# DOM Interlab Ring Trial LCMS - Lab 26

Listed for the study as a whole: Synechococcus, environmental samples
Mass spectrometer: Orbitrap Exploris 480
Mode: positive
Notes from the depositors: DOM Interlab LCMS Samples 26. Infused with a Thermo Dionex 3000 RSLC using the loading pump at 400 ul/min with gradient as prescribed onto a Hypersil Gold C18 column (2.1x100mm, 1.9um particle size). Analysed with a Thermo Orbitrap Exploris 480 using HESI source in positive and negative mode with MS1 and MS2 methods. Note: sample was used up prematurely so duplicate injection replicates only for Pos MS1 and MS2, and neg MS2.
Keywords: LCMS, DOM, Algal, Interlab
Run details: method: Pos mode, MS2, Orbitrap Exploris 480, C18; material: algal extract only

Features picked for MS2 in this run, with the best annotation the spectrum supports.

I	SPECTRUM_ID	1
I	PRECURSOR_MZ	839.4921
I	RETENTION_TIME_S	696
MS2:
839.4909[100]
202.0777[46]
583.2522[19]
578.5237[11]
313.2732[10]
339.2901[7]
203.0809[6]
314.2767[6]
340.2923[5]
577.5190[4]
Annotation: No confident match or formula.

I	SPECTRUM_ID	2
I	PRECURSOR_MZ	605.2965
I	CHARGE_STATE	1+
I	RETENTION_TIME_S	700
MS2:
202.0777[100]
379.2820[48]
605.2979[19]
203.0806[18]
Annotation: Unknown.

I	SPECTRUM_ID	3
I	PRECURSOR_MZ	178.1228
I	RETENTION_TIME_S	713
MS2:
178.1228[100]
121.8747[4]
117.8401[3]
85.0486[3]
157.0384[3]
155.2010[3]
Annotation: Not annotated.

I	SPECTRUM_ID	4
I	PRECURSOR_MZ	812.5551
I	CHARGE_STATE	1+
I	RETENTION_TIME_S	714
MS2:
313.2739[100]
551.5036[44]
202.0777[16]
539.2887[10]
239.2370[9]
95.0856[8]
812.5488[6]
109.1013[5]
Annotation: Fragments are those of a sulfoquinovosyldiacylglycerol. Mass fits SQDG 16:0_16:0, C41H78O12S, as [M+NH4]+.

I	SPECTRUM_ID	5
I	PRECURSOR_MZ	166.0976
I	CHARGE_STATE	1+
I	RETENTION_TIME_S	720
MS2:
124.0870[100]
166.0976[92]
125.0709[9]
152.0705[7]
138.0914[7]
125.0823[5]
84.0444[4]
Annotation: C8H12N3O+; most likely C8H11N3O as [M+H]+. No structure assigned. Class: Organonitrogen compounds. Confidence 1.00.
Ranked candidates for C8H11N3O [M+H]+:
- N-(2,5-dimethylpyrimidin-4-yl)acetamide, CC(=O)Nc1nc(C)ncc1C (in silico) (0.08)
- N-(2,6-dimethylpyrimidin-4-yl)acetamide, CC(=O)Nc1cc(C)nc(C)n1 (in silico) (0.06)
- N-(4,6-dimethylpyrimidin-2-yl)acetamide, CC(=O)Nc1nc(C)cc(C)n1 (0.06)
- something else (0.80)

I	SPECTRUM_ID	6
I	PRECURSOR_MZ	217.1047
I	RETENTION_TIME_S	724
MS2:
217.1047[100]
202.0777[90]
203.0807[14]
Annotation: Not annotated.

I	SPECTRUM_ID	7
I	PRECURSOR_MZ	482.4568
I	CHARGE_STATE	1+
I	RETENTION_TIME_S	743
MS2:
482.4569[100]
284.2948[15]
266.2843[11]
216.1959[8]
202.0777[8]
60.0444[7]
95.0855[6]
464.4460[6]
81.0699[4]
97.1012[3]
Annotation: Ion formula C30H60NO3+; adduct and structure open. Class: Sphingolipids. Confidence 1.00.

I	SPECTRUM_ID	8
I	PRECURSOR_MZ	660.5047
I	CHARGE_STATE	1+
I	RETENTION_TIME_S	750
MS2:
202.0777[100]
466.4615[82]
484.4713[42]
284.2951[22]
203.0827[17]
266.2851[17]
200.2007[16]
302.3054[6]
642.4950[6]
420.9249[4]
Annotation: C36H70NO9+; most likely C36H69NO9 as [M+H]+. No structure assigned. Confidence 0.90.
Ranked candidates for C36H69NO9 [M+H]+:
- CCCCCCCCCCCCCCCC(O)C(COC1OC(C(=O)O)C(O)C(O)C1O)NC(=O)CCCCCCCCCCC (in silico) (0.20)
- something else (0.80)

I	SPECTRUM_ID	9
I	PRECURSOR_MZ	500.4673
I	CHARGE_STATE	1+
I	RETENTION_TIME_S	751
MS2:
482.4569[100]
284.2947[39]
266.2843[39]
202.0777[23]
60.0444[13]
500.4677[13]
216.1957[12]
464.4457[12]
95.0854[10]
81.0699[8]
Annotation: Ion formula C30H62NO4+; adduct and structure open. Confidence 1.00.

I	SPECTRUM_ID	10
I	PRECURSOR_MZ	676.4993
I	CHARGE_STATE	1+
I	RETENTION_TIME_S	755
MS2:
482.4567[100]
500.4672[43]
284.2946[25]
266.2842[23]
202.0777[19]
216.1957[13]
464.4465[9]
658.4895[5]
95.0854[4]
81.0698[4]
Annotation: C36H70NO10+; most likely C36H69NO10 as [M+H]+. No structure assigned. Confidence 0.95.
Ranked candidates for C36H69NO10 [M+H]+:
- CCCCCCCCCCCCCCCC(O)C(COC1OC(C(=O)O)C(O)C(O)C1O)NC(=O)C(O)CCCCCCCCCC (in silico) (0.19)
- something else (0.81)

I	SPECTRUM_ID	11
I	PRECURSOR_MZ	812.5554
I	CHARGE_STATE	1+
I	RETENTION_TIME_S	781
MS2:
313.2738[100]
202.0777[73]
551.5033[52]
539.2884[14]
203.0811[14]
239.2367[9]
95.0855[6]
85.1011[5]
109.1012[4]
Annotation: Fragment formulas: 551.5033 C35H67O4+, 539.2884 C25H47O10S+, 313.2738 C19H37O3+, 239.2367 C16H31O+. Head-group and chain ions give sulfoquinovosyldiacylglycerol: SQDG 16:0_16:0, C41H78O12S, [M+NH4]+.

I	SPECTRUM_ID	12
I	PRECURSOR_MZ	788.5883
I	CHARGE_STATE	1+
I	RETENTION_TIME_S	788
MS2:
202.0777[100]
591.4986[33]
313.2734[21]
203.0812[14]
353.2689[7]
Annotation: No confident match or formula.

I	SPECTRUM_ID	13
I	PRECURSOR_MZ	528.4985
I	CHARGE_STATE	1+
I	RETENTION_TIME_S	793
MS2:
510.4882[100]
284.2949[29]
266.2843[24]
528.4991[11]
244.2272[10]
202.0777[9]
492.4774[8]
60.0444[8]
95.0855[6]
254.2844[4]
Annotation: Ion formula C32H66NO4+; adduct and structure open. Confidence 1.00.

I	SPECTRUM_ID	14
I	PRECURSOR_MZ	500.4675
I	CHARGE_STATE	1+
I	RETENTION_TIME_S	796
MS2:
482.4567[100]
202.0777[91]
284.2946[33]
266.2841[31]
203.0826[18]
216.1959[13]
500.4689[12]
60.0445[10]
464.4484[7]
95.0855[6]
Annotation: Main product ions: 482.4567 C30H60NO3+, 284.2946 C18H38NO+. Ion formula C30H62NO4+; adduct and structure open. Confidence 1.00.

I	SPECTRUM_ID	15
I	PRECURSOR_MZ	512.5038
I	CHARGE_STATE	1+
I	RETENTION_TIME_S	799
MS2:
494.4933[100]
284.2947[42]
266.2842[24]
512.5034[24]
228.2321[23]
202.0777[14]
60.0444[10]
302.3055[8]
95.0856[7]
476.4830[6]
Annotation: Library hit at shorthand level: Cer 32:0;O2 | C32H65NO3 | [M+H]+.

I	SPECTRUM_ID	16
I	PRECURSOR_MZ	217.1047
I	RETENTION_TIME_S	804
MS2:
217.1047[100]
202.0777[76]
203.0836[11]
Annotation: No confident match or formula.

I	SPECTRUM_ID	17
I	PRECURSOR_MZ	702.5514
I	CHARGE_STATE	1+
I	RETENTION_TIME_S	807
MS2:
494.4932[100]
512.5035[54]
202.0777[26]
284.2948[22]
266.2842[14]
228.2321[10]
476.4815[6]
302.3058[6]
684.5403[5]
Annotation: C39H76NO9+; most likely C39H75NO9 as [M+H]+. No structure assigned. Confidence 0.83.

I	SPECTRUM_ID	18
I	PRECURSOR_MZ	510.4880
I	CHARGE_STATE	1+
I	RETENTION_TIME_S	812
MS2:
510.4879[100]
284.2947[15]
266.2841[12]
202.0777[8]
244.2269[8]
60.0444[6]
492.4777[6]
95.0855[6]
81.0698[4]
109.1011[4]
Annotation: Ion formula C32H64NO3+; adduct and structure open. Class: Sphingolipids. Confidence 1.00.

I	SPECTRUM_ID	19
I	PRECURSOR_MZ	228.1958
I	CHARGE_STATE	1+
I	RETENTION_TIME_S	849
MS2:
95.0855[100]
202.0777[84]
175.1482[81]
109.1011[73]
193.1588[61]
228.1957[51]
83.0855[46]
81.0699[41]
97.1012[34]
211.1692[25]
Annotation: Ion formula C13H26NO2+; adduct and structure open. Confidence 1.00.

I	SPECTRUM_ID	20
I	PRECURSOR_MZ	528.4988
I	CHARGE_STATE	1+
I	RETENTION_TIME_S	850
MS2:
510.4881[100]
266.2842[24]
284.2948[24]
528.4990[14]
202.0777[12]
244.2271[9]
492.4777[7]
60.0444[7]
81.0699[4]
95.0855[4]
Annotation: Ion formula C32H66NO4+; adduct and structure open. Confidence 1.00.

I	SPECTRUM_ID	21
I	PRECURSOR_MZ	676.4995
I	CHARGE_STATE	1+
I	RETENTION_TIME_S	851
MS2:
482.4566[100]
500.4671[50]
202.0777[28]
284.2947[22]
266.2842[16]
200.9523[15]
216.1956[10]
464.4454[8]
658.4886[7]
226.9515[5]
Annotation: Fragments: 500.4671 C30H62NO4+, 482.4566 C30H60NO3+, 284.2947 C18H38NO+, 266.2842 C18H36N+. C36H70NO10+; most likely C36H69NO10 as [M+H]+. No structure assigned. Confidence 0.93.
Ranked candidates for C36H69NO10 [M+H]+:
- CCCCCCCCCCCCCCCC(O)C(COC1OC(C(=O)O)C(O)C(O)C1O)NC(=O)C(O)CCCCCCCCCC (in silico) (0.22)
- something else (0.78)
